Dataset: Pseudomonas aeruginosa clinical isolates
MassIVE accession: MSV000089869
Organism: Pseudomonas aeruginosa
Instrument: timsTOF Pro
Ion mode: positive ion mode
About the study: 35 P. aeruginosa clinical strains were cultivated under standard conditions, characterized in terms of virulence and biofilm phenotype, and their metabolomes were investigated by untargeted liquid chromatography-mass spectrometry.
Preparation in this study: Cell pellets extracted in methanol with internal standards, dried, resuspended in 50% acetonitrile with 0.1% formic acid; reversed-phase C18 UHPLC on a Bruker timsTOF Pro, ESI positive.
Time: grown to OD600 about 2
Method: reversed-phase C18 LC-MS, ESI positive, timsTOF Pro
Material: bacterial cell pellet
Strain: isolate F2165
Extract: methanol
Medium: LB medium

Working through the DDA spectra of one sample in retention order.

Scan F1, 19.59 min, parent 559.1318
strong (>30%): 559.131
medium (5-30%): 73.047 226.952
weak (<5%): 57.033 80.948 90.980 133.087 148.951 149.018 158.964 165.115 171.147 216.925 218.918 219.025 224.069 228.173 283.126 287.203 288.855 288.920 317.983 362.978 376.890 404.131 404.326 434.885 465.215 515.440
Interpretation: Unassigned.

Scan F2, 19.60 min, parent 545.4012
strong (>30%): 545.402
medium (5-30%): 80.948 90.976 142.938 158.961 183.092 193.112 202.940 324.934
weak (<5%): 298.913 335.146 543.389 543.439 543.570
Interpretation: No confident match or formula.

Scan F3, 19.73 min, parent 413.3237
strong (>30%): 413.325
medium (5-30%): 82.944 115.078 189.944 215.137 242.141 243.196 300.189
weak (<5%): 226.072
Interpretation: No confident match or formula.

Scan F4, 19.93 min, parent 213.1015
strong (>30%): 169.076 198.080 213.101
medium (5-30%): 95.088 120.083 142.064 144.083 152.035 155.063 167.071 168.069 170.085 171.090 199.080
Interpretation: Unassigned.

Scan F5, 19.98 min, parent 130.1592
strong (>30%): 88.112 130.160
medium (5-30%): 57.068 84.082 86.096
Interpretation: The ion is C8H20N+. Class: Organonitrogen compounds. (p = 1.00).
Annotated peaks: 86.096 C5H12N+; 88.112 C5H14N+; 130.160 precursor

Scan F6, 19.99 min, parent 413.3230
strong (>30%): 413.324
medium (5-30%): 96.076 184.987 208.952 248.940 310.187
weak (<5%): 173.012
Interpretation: Not annotated.

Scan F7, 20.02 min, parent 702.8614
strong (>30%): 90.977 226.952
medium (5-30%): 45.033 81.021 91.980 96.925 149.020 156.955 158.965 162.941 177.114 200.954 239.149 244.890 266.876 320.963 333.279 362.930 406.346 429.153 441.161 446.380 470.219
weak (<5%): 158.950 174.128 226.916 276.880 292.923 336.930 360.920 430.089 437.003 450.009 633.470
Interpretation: No annotation.

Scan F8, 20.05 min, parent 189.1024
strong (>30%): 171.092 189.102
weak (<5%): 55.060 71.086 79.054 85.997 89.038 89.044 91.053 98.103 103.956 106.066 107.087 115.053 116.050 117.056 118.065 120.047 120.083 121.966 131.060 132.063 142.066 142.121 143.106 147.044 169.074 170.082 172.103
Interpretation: Ion C11H13N2O+, likely [M+H]+ of C11H12N2O; structure open. (p = 0.99).
Annotated peaks: 79.054 C6H7+; 89.038 C7H5+; 91.053 C7H7+; 106.066 C7H8N+; 107.087 C8H11+; 116.050 C8H6N+; 118.065 C8H8N+; 131.060 C8H7N2+; 171.092 C11H11N2+; 189.102 precursor

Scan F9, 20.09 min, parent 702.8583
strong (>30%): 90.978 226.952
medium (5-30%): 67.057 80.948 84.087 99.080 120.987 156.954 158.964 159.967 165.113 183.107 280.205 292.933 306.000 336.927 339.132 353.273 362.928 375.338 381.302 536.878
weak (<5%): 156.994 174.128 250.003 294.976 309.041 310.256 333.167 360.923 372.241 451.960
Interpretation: Unknown.

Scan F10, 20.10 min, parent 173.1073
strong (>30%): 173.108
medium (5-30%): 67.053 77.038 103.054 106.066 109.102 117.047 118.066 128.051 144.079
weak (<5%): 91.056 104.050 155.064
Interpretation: The ion is C11H13N2+. (p = 0.96).
Annotated peaks: 77.038 C6H5+; 103.054 C8H7+; 104.050 C7H6N+; 106.066 C7H8N+; 118.066 C8H8N+; 173.108 precursor

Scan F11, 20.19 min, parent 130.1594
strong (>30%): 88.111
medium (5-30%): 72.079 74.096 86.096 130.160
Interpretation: The ion is C8H20N+. Class: Organonitrogen compounds. (p = 1.00).
Annotated peaks: 74.096 C4H12N+; 86.096 C5H12N+; 88.111 C5H14N+; 130.160 precursor

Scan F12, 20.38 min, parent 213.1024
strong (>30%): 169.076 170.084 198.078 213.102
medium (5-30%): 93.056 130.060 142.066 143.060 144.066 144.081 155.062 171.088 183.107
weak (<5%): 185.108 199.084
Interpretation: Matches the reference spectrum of Harmine. Formula C13H12N2O, ion [M+H]+, structure c12[nH]c3cc(OC)ccc3c1ccnc2C. No standard was run, so an isomer is possible.
Annotated peaks: 142.066 C10H8N+; 144.081 C10H10N+; 169.076 C11H9N2+; 170.084 C11H10N2+•; 198.078 C12H10N2O+•; 213.102 precursor

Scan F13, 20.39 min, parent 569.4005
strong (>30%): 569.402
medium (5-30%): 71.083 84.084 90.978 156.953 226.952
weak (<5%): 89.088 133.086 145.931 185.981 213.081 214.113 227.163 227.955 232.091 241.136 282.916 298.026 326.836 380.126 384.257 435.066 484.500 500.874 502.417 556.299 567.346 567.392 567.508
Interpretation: No annotation.

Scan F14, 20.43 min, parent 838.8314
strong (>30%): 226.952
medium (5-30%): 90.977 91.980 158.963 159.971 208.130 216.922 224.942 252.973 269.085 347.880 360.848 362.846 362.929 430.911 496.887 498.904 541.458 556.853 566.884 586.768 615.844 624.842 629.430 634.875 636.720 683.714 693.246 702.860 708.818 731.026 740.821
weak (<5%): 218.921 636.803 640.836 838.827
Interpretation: Unknown.

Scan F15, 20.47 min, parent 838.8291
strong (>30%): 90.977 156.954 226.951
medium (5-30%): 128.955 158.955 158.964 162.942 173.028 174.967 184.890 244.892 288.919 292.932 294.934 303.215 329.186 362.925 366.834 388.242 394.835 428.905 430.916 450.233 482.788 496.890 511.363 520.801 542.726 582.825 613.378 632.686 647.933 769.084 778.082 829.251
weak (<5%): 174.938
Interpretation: Not annotated.

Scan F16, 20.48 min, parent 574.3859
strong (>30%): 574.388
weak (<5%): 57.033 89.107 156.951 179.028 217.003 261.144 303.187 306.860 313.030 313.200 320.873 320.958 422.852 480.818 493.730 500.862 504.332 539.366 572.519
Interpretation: No confident match or formula.

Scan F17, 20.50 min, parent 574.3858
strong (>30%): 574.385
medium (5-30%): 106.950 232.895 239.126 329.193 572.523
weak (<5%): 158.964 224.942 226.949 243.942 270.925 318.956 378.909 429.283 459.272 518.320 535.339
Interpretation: No annotation.

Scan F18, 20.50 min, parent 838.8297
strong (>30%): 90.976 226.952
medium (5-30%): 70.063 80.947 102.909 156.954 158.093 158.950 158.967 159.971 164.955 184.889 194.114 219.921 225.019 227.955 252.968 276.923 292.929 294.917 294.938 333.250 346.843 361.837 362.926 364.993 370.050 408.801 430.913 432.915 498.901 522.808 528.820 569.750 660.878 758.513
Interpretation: No confident match or formula.
